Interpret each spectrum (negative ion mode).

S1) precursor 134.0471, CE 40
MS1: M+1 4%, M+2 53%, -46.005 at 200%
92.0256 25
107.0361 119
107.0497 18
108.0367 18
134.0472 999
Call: Ion formula C5H4N5-; adduct and structure open. tR 111 s.
Fragment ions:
  134.0472 precursor
  107.0361 C4H3N4- (HCN lost)
  92.0256 C4H2N3- (CH2N2 lost)

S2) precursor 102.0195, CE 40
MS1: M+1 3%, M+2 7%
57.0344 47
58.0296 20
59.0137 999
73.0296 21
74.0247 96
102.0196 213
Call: Likely formula C3H5NO3 ([M-H]-, ion C3H4NO3-). tR 113 s.
Chance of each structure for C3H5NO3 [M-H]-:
  N-formyl-N-hydroxyacetamide, CC(=O)N(O)C=O (0.15)
  N-formylglycine, O=CNCC(=O)O (0.09)
  3-hydroxy-2-oxopropanamide, NC(=O)C(=O)CO (in silico) (0.03)
  not listed (0.73)
Fragment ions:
  102.0196 precursor
  74.0247 C2H4NO2- (CO lost)
  59.0137 C2H3O2- (HNCO lost)

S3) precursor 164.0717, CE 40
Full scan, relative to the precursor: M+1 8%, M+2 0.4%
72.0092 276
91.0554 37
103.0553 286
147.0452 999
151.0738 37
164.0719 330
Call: Phenylalanine, NC(Cc1ccccc1)C(=O)O or a close isomer (C9H11NO2, [M-H]-). tR 118 s.
Chance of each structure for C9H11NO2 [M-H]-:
  Phenylalanine, NC(Cc1ccccc1)C(=O)O (0.48)
  not listed (0.52)
Fragment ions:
  164.0719 precursor
  147.0452 C9H7O2- (NH3 lost)
  103.0553 C8H7- (CH3NO2 lost)
  72.0092 C2H2NO2- (C7H8 lost)

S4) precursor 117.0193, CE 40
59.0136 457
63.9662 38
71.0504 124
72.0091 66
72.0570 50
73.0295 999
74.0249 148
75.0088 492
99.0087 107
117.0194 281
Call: Ion formula C4H5O4-; adduct and structure open. tR 123 s.
Fragment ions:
  117.0194 precursor
  99.0087 C4H3O3- (H2O lost)
  75.0088 C2H3O3- (C2H2O lost)
  73.0295 C3H5O2- (CO2 lost)
  59.0136 C2H3O2- (C2H2O2 lost)

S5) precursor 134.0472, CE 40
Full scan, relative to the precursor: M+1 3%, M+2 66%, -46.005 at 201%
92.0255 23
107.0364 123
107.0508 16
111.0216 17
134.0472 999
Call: Ion formula C5H4N5-; adduct and structure open. tR 123 s.
Fragment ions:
  134.0472 precursor
  107.0364 C4H3N4- (HCN lost)
  92.0255 C4H2N3- (CH2N2 lost)

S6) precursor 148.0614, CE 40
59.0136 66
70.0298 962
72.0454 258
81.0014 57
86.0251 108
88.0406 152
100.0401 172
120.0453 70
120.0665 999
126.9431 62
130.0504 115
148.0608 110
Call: Ion formula C5H10NO4-; adduct and structure open. tR 123 s.
Fragment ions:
  148.0608 precursor
  130.0504 C5H8NO3- (H2O lost)
  120.0665 C4H10NO3- (CO lost)
  100.0401 C4H6NO2- (CH4O2 lost)
  88.0406 C3H6NO2- (C2H4O2 lost)
  86.0251 C3H4NO2- (C2H6O2 lost)
  72.0454 C3H6NO- (C2H4O3 lost)
  70.0298 C3H4NO- (C2H6O3 lost)
  59.0136 C2H3O2- (C3H7NO2 lost)

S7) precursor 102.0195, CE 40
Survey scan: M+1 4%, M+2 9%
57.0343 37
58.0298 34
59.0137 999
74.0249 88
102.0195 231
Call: Likely formula C3H5NO3 ([M-H]-, ion C3H4NO3-). tR 125 s.
Chance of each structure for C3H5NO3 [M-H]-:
  N-formyl-N-hydroxyacetamide, CC(=O)N(O)C=O (0.15)
  N-formylglycine, O=CNCC(=O)O (0.09)
  3-hydroxy-2-oxopropanamide, NC(=O)C(=O)CO (in silico) (0.03)
  not listed (0.73)
Fragment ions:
  102.0195 precursor
  74.0249 C2H4NO2- (CO lost)
  59.0137 C2H3O2- (HNCO lost)

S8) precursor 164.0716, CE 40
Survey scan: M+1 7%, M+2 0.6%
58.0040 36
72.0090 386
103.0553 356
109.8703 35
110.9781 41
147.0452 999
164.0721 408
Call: Phenylalanine, NC(Cc1ccccc1)C(=O)O or a close isomer (C9H11NO2, [M-H]-). tR 130 s.
Chance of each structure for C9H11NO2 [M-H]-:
  Phenylalanine, NC(Cc1ccccc1)C(=O)O (0.48)
  not listed (0.52)
Fragment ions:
  164.0721 precursor
  147.0452 C9H7O2- (NH3 lost)
  103.0553 C8H7- (CH3NO2 lost)
  72.0090 C2H2NO2- (C7H8 lost)

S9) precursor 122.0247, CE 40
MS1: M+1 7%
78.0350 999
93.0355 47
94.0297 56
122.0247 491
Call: Likely formula C6H5NO2 ([M-H]-, ion C6H4NO2-). Class: Pyridines and derivatives. tR 130 s.
Chance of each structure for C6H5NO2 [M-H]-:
  nicotinic acid, O=C(O)c1cccnc1 (0.18)
  Isonicotinic acid, O=C(O)c1ccncc1 (0.06)
  3,4-didehydro-1,2-dihydropyridine-6-carboxylic acid, O=C(O)C1=CC#CCN1 (0.04)
  not listed (0.72)
Fragment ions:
  122.0247 precursor
  94.0297 C5H4NO- (CO lost)
  78.0350 C5H4N- (CO2 lost)

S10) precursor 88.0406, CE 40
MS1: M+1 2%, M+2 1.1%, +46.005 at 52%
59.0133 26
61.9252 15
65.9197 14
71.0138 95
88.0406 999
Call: Likely formula C3H7NO2 ([M-H]-, ion C3H6NO2-). tR 134 s.
Chance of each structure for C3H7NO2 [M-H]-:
  Alanine, CC(N)C(=O)O (0.30)
  beta-Alanine, NCCC(=O)O (0.24)
  Lactamide, CC(O)C(N)=O (0.05)
  not listed (0.41)
Fragment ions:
  88.0406 precursor
  71.0138 C3H3O2- (NH3 lost)
  59.0133 C2H3O2- (CH3N lost)

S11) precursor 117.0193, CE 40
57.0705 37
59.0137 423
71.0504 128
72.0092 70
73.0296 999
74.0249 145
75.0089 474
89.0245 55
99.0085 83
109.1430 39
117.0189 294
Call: Ion formula C4H5O4-; adduct and structure open. tR 135 s.
Fragment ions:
  117.0189 precursor
  99.0085 C4H3O3- (H2O lost)
  89.0245 C3H5O3- (CO lost)
  75.0089 C2H3O3- (C2H2O lost)
  73.0296 C3H5O2- (CO2 lost)
  59.0137 C2H3O2- (C2H2O2 lost)

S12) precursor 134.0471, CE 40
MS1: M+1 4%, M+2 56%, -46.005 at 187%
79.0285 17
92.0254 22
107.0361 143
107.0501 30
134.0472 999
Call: Ion formula C5H4N5-; adduct and structure open. tR 135 s.
Fragment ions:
  134.0472 precursor
  107.0361 C4H3N4- (HCN lost)
  92.0254 C4H2N3- (CH2N2 lost)

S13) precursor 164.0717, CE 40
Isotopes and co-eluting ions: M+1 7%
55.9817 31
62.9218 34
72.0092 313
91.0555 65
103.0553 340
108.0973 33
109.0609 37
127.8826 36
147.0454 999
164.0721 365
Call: Phenylalanine, NC(Cc1ccccc1)C(=O)O or a close isomer (C9H11NO2, [M-H]-). tR 141 s.
Chance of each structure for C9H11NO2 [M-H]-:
  Phenylalanine, NC(Cc1ccccc1)C(=O)O (0.48)
  not listed (0.52)
Fragment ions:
  164.0721 precursor
  147.0454 C9H7O2- (NH3 lost)
  103.0553 C8H7- (CH3NO2 lost)
  91.0555 C7H7- (C2H3NO2 lost)
  72.0092 C2H2NO2- (C7H8 lost)

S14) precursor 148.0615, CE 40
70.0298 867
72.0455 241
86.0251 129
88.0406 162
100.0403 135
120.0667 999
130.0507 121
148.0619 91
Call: Ion formula C5H10NO4-; adduct and structure open. tR 148 s.
Fragment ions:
  148.0619 precursor
  130.0507 C5H8NO3- (H2O lost)
  120.0667 C4H10NO3- (CO lost)
  100.0403 C4H6NO2- (CH4O2 lost)
  88.0406 C3H6NO2- (C2H4O2 lost)
  86.0251 C3H4NO2- (C2H6O2 lost)
  72.0455 C3H6NO- (C2H4O3 lost)
  70.0298 C3H4NO- (C2H6O3 lost)

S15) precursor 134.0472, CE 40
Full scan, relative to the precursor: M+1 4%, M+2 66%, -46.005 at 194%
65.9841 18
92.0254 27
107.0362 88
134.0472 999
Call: Ion formula C5H4N5-; adduct and structure open. tR 148 s.
Fragment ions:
  134.0472 precursor
  107.0362 C4H3N4- (HCN lost)
  92.0254 C4H2N3- (CH2N2 lost)

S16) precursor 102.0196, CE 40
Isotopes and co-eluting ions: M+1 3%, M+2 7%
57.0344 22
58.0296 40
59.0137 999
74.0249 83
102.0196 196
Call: Likely formula C3H5NO3 ([M-H]-, ion C3H4NO3-). tR 149 s.
Chance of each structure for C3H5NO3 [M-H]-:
  N-formyl-N-hydroxyacetamide, CC(=O)N(O)C=O (0.15)
  N-formylglycine, O=CNCC(=O)O (0.09)
  3-hydroxy-2-oxopropanamide, NC(=O)C(=O)CO (in silico) (0.03)
  not listed (0.73)
Fragment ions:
  102.0196 precursor
  74.0249 C2H4NO2- (CO lost)
  59.0137 C2H3O2- (HNCO lost)
  58.0296 C2H4NO- (CO2 lost)

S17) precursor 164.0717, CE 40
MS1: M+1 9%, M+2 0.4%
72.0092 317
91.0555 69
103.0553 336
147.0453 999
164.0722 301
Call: Phenylalanine, NC(Cc1ccccc1)C(=O)O or a close isomer (C9H11NO2, [M-H]-). tR 153 s.
Chance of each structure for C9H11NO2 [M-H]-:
  Phenylalanine, NC(Cc1ccccc1)C(=O)O (0.48)
  not listed (0.52)
Fragment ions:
  164.0722 precursor
  147.0453 C9H7O2- (NH3 lost)
  103.0553 C8H7- (CH3NO2 lost)
  91.0555 C7H7- (C2H3NO2 lost)
  72.0092 C2H2NO2- (C7H8 lost)

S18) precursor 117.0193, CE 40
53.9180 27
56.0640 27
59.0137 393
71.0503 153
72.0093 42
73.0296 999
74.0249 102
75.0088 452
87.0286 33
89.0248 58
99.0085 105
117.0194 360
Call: Ion formula C4H5O4-; adduct and structure open. tR 158 s.
Fragment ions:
  117.0194 precursor
  99.0085 C4H3O3- (H2O lost)
  89.0248 C3H5O3- (CO lost)
  75.0088 C2H3O3- (C2H2O lost)
  73.0296 C3H5O2- (CO2 lost)
  59.0137 C2H3O2- (C2H2O2 lost)

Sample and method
Organism: Mus musculus
Instrument: Thermo Q Exactive Orbitrap
Study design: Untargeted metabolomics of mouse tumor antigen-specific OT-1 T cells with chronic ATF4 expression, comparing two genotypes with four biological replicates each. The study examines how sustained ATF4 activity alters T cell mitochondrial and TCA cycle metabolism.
Extract: 80% methanol
Material: T cells
Sample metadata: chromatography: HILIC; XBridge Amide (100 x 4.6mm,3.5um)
